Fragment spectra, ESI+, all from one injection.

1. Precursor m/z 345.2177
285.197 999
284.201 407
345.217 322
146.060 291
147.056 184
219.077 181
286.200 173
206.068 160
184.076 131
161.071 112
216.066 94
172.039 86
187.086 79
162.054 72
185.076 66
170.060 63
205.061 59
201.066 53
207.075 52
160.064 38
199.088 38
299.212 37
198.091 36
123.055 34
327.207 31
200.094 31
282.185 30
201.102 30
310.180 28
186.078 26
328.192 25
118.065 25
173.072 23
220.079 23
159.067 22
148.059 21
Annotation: Ion C20H29N2O3+, likely [M+H]+ of C20H28N2O3; structure open. It comes off at 326 s.
Peak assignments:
- 146.060 C9H8NO+
- 147.056 C8H7N2O+
- 161.071 C9H9N2O+
- 162.054 C9H8NO2+
- 170.060 C11H8NO+
- 172.039 C10H6NO2+
- 184.076 C12H10NO+
- 187.086 C11H11N2O+
- 201.066 C11H9N2O2+
- 205.061 C10H9N2O3+
- 206.068 C10H10N2O3+•
- 207.075 C10H11N2O3+
- 216.066 C12H10NO3+
- 219.077 C11H11N2O3+
- 284.201 C19H26NO+ (CH3NO2 lost)
- 285.197 C18H25N2O+ (C2H4O2 lost)
- 345.217 precursor

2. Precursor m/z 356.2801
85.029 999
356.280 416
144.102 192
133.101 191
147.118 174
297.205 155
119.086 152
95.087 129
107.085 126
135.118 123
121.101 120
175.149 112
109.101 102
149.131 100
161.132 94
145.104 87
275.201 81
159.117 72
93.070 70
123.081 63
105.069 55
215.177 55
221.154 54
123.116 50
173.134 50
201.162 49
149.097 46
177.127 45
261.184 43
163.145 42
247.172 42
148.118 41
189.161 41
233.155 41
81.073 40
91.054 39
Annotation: [M+H]+ of CAR 13:1, C20H37NO4 (rule-based lipid annotation). It comes off at 337 s.
Peak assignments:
- 85.029 C4H5O2+
- 93.070 C7H9+
- 95.087 C7H11+
- 105.069 C8H9+
- 107.085 C8H11+
- 109.101 C8H13+
- 119.086 C9H11+
- 121.101 C9H13+
- 123.081 C8H11O+
- 123.116 C9H15+
- 133.101 C10H13+
- 135.118 C10H15+
- 144.102 C7H14NO2+
- 149.097 C10H13O+
- 149.131 C11H17+
- 159.117 C12H15+
- 161.132 C12H17+
- 175.149 C13H19+
- 177.127 C12H17O+
- 261.184 C17H25O2+ (C3H13NO2 lost)
- 275.201 C18H27O2+ (C2H11NO2 lost)
- 297.205 C17H29O4+ (C3H9N lost)
- 356.280 precursor

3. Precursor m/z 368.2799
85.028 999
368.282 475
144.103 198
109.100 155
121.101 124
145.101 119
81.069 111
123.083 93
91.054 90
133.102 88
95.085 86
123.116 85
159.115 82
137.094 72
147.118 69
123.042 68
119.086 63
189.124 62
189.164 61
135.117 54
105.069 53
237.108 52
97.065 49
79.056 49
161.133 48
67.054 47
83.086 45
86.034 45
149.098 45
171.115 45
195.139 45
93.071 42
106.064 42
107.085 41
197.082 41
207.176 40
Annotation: Composition C21H38NO4+; not identified further. Class: Fatty Acyls. It comes off at 337 s.
Peak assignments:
- 67.054 C5H7+
- 81.069 C6H9+
- 83.086 C6H11+
- 85.028 C4H5O2+
- 91.054 C7H7+
- 93.071 C7H9+
- 95.085 C7H11+
- 97.065 C6H9O+
- 105.069 C8H9+
- 106.064 C7H8N+
- 107.085 C8H11+
- 109.100 C8H13+
- 119.086 C9H11+
- 121.101 C9H13+
- 123.116 C9H15+
- 133.102 C10H13+
- 135.117 C10H15+
- 144.103 C7H14NO2+
- 145.101 C11H13+
- 161.133 C12H17+
- 189.164 C14H21+
- 195.139 C12H19O2+
- 197.082 C10H13O4+
- 368.282 precursor

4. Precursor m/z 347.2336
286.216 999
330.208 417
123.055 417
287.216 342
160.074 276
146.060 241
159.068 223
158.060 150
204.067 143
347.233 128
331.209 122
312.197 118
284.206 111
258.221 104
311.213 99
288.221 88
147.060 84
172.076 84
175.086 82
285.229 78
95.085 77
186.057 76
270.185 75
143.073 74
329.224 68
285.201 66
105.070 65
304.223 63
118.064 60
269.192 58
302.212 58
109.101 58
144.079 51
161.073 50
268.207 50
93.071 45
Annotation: Composition C20H31N2O3+; not identified further. It comes off at 340 s.
Peak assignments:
- 93.071 C7H9+
- 95.085 C7H11+
- 105.070 C8H9+
- 109.101 C8H13+
- 118.064 C8H8N+
- 123.055 C6H7N2O+
- 146.060 C9H8NO+
- 158.060 C10H8NO+
- 159.068 C10H9NO+•
- 160.074 C10H10NO+
- 172.076 C11H10NO+
- 175.086 C10H11N2O+
- 258.221 C18H28N+ (C2H3NO3 lost)
- 268.207 C19H26N+ (CH5NO3 lost)
- 270.185 C18H24NO+ (C2H7NO2 lost)
- 286.216 C19H28NO+ (CH3NO2 lost)
- 302.212 C19H28NO2+ (CH3NO lost)
- 311.213 C20H27N2O+ (2 H2O lost)
- 312.197 C20H26NO2+ (H2O + NH3 lost)
- 329.224 C20H29N2O2+ (H2O lost)
- 330.208 C20H28NO3+ (NH3 lost)
- 347.233 precursor

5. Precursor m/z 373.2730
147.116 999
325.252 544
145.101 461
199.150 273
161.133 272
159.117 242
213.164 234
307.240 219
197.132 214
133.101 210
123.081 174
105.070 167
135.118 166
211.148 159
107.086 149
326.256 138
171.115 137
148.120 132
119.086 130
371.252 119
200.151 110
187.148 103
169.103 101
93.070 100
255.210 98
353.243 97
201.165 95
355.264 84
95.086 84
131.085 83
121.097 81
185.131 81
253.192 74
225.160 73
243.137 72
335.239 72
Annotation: Composition C24H37O3+; not identified further. It comes off at 349 s.
Peak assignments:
- 93.070 C7H9+
- 95.086 C7H11+
- 105.070 C8H9+
- 107.086 C8H11+
- 119.086 C9H11+
- 123.081 C8H11O+
- 131.085 C10H11+
- 133.101 C10H13+
- 135.118 C10H15+
- 145.101 C11H13+
- 147.116 C11H15+
- 159.117 C12H15+
- 161.133 C12H17+
- 185.131 C14H17+
- 187.148 C14H19+
- 197.132 C15H17+
- 201.165 C15H21+
- 211.148 C16H19+
- 213.164 C16H21+
- 243.137 C16H19O2+
- 255.210 C19H27+
- 307.240 C23H31+ (CH6O3 lost)
- 325.252 C23H33O+ (CH4O2 lost)
- 355.264 C24H35O2+ (H2O lost)

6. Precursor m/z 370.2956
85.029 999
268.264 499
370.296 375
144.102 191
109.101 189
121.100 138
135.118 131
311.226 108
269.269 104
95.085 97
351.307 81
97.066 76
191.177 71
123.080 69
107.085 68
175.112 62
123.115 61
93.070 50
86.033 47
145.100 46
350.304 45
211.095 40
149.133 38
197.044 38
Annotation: Composition C21H40NO4+; not identified further. It comes off at 356 s.
Peak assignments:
- 85.029 C4H5O2+
- 93.070 C7H9+
- 95.085 C7H11+
- 97.066 C6H9O+
- 107.085 C8H11+
- 109.101 C8H13+
- 121.100 C9H13+
- 123.080 C8H11O+
- 135.118 C10H15+
- 144.102 C7H14NO2+
- 145.100 C11H13+
- 175.112 C12H15O+
- 268.264 C17H34NO+
- 370.296 precursor

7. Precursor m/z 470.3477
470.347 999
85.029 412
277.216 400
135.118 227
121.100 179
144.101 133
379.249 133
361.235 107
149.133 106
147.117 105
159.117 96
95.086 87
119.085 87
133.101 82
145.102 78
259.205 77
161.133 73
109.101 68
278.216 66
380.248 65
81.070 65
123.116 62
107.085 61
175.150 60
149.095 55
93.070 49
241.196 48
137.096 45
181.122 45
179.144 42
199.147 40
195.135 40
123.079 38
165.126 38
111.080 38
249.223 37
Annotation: Level 3: CAR 19:2;O2 | C26H47NO6 | [M+H]+. The places of the oxygens and of any double bond are not determined. It comes off at 366 s.
Peak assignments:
- 81.070 C6H9+
- 85.029 C4H5O2+
- 93.070 C7H9+
- 95.086 C7H11+
- 107.085 C8H11+
- 109.101 C8H13+
- 111.080 C7H11O+
- 119.085 C9H11+
- 121.100 C9H13+
- 123.079 C8H11O+
- 123.116 C9H15+
- 133.101 C10H13+
- 135.118 C10H15+
- 137.096 C9H13O+
- 144.101 C7H14NO2+
- 145.102 C11H13+
- 147.117 C11H15+
- 149.095 C10H13O+
- 149.133 C11H17+
- 159.117 C12H15+
- 161.133 C12H17+
- 165.126 C11H17O+
- 179.144 C12H19O+
- 181.122 C11H17O2+
- 199.147 C15H19+
- 241.196 C18H25+
- 249.223 C17H29O+
- 277.216 C18H29O2+
- 470.347 precursor

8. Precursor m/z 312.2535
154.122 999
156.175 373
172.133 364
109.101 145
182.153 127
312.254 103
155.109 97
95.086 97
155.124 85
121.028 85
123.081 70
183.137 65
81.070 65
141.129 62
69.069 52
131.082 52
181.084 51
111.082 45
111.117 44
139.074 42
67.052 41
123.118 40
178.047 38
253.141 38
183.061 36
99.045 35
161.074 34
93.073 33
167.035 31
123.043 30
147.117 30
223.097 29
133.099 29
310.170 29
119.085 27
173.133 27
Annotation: Best ion formula, uncertain: C18H34NO3+. It comes off at 393 s.
Peak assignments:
- 69.069 C5H9+
- 81.070 C6H9+
- 95.086 C7H11+
- 109.101 C8H13+
- 111.117 C8H15+
- 121.028 C7H5O2+
- 123.081 C8H11O+
- 123.118 C9H15+
- 139.074 C8H11O2+
- 141.129 C9H17O+
- 154.122 C9H16NO+
- 156.175 C10H22N+
- 172.133 C9H18NO2+
- 182.153 C11H20NO+
- 183.137 C11H19O2+
- 312.254 precursor

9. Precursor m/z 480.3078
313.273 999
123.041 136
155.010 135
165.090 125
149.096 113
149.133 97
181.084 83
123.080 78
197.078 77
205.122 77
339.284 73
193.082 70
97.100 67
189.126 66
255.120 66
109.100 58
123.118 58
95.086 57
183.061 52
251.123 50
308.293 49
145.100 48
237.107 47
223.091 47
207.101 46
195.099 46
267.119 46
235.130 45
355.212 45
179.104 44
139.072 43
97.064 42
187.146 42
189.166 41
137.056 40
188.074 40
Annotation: Composition C23H47NO7P+; not identified further. Class: Glycerophospholipids. It comes off at 402 s.
Peak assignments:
- 95.086 C7H11+
- 97.064 C6H9O+
- 97.100 C7H13+
- 109.100 C8H13+
- 123.080 C8H11O+
- 123.118 C9H15+
- 145.100 C11H13+
- 149.096 C10H13O+
- 149.133 C11H17+
- 155.010 C3H8O5P+
- 165.090 C10H13O2+
- 189.126 C13H17O+
- 205.122 C13H17O2+
- 207.101 C12H15O3+
- 308.293 C20H38NO+
- 313.273 C19H37O3+

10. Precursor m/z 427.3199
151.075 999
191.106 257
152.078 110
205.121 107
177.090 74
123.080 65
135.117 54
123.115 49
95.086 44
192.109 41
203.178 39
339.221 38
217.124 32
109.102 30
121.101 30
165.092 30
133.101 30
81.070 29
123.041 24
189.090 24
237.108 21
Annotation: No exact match. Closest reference: gamma-Tocotrienol, CC(C)=CCCC(C)=CCCC(C)=CCCC1(C)CCc2cc(O)c(C)c(C)c2O1 ([M+H]+ 411.3258), shifted by +15.9949 (+O). Formula C28H42O3, [M+H]+. The formula is firmer than the structure. It comes off at 430 s.
Peak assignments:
- 81.070 C6H9+
- 95.086 C7H11+
- 109.102 C8H13+
- 121.101 C9H13+
- 123.080 C8H11O+
- 123.115 C9H15+
- 135.117 C10H15+
- 151.075 C9H11O2+
- 177.090 C11H13O2+
- 189.090 C12H13O2+
- 191.106 C12H15O2+
- 203.178 C15H23+
- 205.121 C13H17O2+
- 217.124 C14H17O2+

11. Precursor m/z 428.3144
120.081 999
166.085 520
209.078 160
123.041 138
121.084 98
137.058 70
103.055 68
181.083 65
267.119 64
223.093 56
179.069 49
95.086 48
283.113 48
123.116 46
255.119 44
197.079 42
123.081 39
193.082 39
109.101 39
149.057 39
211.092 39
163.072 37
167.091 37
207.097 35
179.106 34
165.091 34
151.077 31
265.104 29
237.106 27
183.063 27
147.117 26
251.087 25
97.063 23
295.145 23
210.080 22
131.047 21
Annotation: Ion C27H42NO3+, likely [M+H]+ of C27H41NO3; structure open. It comes off at 480 s.
Peak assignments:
- 95.086 C7H11+
- 103.055 C8H7+
- 120.081 C8H10N+
- 123.116 C9H15+
- 166.085 C9H12NO2+
- 179.069 C10H11O3+

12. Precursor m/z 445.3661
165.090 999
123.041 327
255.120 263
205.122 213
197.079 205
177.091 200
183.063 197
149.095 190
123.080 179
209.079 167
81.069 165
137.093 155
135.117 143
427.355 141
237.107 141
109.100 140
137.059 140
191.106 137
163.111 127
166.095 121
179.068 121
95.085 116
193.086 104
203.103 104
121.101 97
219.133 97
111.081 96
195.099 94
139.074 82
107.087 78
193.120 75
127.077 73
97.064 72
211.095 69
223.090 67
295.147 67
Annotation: Composition C29H49O3+; not identified further. It comes off at 493 s.
Peak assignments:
- 81.069 C6H9+
- 95.085 C7H11+
- 97.064 C6H9O+
- 109.100 C8H13+
- 111.081 C7H11O+
- 121.101 C9H13+
- 123.080 C8H11O+
- 135.117 C10H15+
- 137.059 C8H9O2+
- 139.074 C8H11O2+
- 149.095 C10H13O+
- 163.111 C11H15O+
- 165.090 C10H13O2+
- 177.091 C11H13O2+
- 191.106 C12H15O2+
- 193.086 C11H13O3+
- 205.122 C13H17O2+
- 427.355 C29H47O2+ (H2O lost)

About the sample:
Source: Mus musculus
Mass spectrometer: maXis
Preparation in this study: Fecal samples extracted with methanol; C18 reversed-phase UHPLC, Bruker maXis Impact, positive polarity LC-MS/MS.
Material: feces
Extract: methanol
Method: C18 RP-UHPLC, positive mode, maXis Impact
Data set: SEED Mouse Fecal
